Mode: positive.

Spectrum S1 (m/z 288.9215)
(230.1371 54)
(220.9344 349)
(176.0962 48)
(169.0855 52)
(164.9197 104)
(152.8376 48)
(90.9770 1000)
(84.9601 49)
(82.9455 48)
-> Not annotated. RT = 2.5 min

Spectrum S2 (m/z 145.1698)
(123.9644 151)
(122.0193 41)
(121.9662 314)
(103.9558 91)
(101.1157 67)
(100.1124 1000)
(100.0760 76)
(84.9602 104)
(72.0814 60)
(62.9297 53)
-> Likely formula C8H20N2 ([M+H]+, ion C8H21N2+). Likely class: Organonitrogen compounds. RT = 2.5 min.
Chance of each structure for C8H20N2 [M+H]+: N,N'-diethylbutane-1,4-diamine, CCNCCCCNCC: 28%; not listed: 72%
Fragment ions: m/z 72.0814 C4H10N+ loss of C4H11N; m/z 100.1124 C6H14N+ loss of C2H7N

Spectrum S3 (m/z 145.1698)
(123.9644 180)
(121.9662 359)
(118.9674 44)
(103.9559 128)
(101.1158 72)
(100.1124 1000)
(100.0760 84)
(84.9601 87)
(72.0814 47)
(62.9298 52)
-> Likely formula C8H20N2 ([M+H]+, ion C8H21N2+). Likely class: Organonitrogen compounds. RT = 2.7 min.
Chance of each structure for C8H20N2 [M+H]+: N,N'-diethylbutane-1,4-diamine, CCNCCCCNCC: 27%; not listed: 73%
Fragment ions: m/z 72.0814 C4H10N+ loss of C4H11N; m/z 100.1124 C6H14N+ loss of C2H7N

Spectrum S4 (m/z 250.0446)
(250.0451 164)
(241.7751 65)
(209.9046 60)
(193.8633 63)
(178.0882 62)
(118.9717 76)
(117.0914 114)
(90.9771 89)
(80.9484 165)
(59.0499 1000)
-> Not annotated. RT = 2.8 min

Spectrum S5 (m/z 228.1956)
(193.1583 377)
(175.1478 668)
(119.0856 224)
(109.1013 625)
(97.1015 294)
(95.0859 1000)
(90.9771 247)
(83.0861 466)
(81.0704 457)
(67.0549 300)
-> The ion is C13H26NO2+. Likely class: Fatty Acyls. RT = 3.9 min.
Fragment ions: m/z 67.0549 C5H7+; m/z 81.0704 C6H9+; m/z 83.0861 C6H11+; m/z 95.0859 C7H11+; m/z 97.1015 C7H13+; m/z 109.1013 C8H13+; m/z 119.0856 C9H11+; m/z 175.1478 C13H19+ loss of 2 H2O + NH3; m/z 193.1583 C13H21O+ loss of H2O + NH3

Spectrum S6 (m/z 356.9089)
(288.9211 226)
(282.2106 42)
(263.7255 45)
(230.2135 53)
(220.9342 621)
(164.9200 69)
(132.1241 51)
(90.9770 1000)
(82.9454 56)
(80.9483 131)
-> Unassigned. RT = 4.0 min

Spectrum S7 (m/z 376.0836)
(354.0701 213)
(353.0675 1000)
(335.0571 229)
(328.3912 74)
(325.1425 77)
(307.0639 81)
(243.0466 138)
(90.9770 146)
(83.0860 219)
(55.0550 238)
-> Unknown. RT = 4.2 min

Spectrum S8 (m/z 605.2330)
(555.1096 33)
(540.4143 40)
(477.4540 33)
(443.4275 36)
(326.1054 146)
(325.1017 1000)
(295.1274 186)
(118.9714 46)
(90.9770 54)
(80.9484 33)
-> Unknown. RT = 4.2 min

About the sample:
Source: Homo sapiens
MS platform: Q Exactive
Study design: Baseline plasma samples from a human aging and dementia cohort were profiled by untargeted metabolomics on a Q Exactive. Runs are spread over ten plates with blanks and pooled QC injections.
Material: blood plasma
Dataset: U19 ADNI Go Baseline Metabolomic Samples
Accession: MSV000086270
